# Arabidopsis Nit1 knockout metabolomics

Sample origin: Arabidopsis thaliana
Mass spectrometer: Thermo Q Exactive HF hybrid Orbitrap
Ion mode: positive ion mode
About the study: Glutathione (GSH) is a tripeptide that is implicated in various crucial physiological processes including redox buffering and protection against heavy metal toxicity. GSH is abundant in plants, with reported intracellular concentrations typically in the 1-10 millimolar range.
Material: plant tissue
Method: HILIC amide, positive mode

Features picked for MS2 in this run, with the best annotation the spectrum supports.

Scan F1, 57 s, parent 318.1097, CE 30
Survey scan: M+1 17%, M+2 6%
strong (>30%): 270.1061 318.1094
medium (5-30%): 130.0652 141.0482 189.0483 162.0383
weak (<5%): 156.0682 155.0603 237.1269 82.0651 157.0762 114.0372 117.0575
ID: Tentative composition C16H20N3S2+.

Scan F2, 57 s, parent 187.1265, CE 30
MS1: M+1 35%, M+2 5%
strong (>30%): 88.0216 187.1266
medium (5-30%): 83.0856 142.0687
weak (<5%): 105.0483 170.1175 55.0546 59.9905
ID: No confident match or formula.

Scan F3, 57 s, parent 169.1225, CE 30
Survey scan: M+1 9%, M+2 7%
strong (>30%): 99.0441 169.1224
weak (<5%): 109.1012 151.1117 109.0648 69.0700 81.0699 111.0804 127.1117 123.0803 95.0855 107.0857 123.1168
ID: Ion formula C10H17O2+; adduct and structure open.

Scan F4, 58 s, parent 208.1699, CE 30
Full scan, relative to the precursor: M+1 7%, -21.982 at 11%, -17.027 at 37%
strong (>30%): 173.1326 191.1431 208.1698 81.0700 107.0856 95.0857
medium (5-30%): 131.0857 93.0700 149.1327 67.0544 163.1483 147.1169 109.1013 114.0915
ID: Ion formula C13H22NO+; adduct and structure open.

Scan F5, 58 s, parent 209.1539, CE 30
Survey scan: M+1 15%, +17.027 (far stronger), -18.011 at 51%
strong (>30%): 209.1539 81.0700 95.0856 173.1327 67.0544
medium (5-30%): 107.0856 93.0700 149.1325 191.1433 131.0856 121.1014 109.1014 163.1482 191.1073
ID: Ion formula C13H21O2+; adduct and structure open.

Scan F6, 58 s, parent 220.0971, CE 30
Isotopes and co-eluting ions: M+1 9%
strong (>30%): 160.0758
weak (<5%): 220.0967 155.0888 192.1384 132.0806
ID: Ion formula C12H14NO3+; adduct and structure open.

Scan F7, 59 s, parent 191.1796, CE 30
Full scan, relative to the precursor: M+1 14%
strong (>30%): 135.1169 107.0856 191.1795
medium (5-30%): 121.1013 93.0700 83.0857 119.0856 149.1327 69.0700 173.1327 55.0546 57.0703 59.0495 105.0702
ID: Ion formula C14H23+; adduct and structure open. May be an in-source fragment.

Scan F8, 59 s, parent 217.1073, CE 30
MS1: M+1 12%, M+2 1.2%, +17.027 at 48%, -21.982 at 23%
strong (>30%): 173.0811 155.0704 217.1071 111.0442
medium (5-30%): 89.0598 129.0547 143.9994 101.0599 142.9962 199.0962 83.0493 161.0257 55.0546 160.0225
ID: Ion formula C10H17O5+; adduct and structure open.

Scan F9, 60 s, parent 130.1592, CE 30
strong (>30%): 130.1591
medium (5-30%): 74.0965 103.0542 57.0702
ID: Ion formula C8H20N+; adduct and structure open.

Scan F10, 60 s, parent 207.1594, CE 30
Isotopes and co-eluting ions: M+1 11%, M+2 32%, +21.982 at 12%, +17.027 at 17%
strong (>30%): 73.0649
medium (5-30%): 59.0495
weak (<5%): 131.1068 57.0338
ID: C10H23O4+; most likely C10H22O4 as [M+H]+. No structure assigned.
Structure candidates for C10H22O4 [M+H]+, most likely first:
COCC(C)OCC(C)OCC(C)O: 44%
2-[2-(2-methoxypropoxy)propoxy]propan-1-ol, COC(C)COC(C)COC(C)CO: 4%
other: 52%

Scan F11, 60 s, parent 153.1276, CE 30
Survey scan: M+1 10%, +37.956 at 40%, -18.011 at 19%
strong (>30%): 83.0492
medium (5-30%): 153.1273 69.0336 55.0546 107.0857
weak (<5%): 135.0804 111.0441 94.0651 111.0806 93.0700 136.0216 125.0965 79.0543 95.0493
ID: Ion formula C10H17O+; adduct and structure open.

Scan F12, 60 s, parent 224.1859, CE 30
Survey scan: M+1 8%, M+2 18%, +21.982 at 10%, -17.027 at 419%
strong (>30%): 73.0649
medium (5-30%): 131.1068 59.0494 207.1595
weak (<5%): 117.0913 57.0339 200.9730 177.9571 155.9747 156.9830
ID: C10H26NO4+; most likely C10H22O4 as [M+NH4]+. No structure assigned.
Structure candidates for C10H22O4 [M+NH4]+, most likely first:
COCC(C)OCC(C)OCC(C)O: 25%
other: 75%

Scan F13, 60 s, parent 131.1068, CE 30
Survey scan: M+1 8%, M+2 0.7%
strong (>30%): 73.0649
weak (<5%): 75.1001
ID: Ion formula C7H15O2+; adduct and structure open. May be an in-source fragment.

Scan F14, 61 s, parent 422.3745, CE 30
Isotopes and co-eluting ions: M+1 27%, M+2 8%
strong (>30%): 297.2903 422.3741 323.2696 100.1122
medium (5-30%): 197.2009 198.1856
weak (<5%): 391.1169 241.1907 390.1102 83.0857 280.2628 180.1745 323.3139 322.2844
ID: C25H48N3O2+; most likely C25H47N3O2 as [M+H]+. No structure assigned.
Structure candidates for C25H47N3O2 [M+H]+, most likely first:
O=C(CCCCCCCCCCCNC(=O)NC1CCCCC1)NC1CCCCC1 (in silico): 23%
other: 77%

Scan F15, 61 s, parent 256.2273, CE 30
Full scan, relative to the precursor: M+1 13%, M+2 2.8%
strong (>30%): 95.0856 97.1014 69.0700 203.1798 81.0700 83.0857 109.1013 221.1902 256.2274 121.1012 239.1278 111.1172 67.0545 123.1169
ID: Ion formula C15H30NO2+; adduct and structure open.

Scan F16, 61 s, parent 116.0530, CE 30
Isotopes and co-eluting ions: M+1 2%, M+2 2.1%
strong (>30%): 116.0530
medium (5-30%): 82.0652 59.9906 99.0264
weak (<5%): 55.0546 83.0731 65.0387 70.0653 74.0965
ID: Ion formula C5H10NS+; adduct and structure open.

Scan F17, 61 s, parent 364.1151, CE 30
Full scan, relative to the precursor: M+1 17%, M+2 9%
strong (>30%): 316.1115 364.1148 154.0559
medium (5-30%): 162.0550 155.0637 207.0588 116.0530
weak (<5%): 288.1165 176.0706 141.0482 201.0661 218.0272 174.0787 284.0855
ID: C17H22N3O2S2+; most likely C17H21N3O2S2 as [M+H]+. No structure assigned.

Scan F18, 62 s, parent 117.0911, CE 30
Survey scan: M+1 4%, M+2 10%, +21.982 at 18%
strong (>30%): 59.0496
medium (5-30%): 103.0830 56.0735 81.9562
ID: Ion formula C6H13O2+; adduct and structure open.

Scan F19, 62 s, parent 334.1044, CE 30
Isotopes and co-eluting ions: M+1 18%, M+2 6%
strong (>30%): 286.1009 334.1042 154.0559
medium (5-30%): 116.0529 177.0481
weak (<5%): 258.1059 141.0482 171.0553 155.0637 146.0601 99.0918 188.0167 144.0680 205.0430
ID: C16H20N3OS2+; most likely C16H19N3OS2 as [M+H]+. No structure assigned.

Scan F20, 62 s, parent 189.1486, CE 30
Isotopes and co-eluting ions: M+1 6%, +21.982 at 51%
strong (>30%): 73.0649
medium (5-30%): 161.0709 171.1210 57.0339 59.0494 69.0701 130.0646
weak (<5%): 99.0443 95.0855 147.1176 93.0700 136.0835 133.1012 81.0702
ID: Ion formula C10H21O3+; adduct and structure open.

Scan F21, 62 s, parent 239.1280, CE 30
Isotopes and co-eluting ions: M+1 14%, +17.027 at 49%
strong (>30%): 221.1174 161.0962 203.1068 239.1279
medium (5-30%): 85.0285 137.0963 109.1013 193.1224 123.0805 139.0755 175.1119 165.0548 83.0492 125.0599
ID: Ion formula C13H19O4+; adduct and structure open.

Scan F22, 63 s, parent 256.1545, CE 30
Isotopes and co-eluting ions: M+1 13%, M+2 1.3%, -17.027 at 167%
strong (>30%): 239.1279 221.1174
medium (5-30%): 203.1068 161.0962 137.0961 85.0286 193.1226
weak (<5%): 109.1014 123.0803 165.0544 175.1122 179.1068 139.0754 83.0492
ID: Ion formula C13H22NO4+; adduct and structure open.

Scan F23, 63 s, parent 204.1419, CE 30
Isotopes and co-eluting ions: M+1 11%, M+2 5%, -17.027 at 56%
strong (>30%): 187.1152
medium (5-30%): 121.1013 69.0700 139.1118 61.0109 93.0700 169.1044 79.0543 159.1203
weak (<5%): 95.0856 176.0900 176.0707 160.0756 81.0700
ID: Ion formula C10H22NOS+; adduct and structure open.

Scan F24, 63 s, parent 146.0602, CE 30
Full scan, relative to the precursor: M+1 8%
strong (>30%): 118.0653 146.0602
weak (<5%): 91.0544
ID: Ion formula C9H8NO+; adduct and structure open.

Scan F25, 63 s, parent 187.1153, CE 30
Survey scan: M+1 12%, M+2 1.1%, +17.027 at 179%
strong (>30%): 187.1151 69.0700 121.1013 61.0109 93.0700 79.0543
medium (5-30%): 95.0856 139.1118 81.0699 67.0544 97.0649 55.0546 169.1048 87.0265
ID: Ion formula C10H19OS+; adduct and structure open.

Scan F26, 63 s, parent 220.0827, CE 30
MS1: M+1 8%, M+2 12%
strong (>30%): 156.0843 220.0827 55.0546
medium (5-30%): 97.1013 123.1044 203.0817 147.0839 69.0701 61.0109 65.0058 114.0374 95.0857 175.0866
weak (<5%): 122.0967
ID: C9H17NOS2, [M+H]+: 7-Methylsulfinylheptyl isothiocyanate or an isomer (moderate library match). C(CCCN=C=S)CCCS(C)=O

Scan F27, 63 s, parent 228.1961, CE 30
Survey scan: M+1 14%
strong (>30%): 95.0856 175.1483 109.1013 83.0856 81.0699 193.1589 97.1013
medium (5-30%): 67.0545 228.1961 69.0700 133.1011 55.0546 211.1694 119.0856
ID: Ion formula C13H26NO2+; adduct and structure open. Class: Fatty Acyls.

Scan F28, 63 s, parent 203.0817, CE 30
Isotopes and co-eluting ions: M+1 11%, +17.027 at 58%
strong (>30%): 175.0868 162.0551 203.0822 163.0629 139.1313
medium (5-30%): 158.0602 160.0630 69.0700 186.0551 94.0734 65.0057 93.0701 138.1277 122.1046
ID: Tentative composition C11H11N2O2+.

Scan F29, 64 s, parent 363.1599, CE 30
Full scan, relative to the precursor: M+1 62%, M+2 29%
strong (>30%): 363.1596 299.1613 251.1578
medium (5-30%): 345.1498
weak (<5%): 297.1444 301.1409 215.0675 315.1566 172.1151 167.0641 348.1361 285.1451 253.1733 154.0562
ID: Not annotated.

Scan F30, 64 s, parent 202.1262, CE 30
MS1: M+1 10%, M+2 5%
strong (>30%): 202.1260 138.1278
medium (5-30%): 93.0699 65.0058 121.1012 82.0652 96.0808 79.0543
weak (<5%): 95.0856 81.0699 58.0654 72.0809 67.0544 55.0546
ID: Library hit: 9-methanesulfinylnonanenitrile; C10H19NOS; [M+H]+; S(C)(=O)CCCCCCCCC#N.

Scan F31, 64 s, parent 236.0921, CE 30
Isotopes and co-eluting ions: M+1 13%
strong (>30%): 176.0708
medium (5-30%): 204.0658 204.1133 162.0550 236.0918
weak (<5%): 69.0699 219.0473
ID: C12H14NO4+; most likely C12H13NO4 as [M+H]+. No structure assigned.

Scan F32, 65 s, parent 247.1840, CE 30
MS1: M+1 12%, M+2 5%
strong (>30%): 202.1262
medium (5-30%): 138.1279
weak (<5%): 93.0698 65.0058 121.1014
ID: Ion formula C12H27N2OS+; adduct and structure open.

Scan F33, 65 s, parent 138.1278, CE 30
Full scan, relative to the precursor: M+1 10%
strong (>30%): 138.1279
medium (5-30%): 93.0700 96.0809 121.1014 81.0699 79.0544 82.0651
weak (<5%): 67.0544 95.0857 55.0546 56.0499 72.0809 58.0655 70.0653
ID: Ion formula C9H16N+; adduct and structure open. May be an in-source fragment.
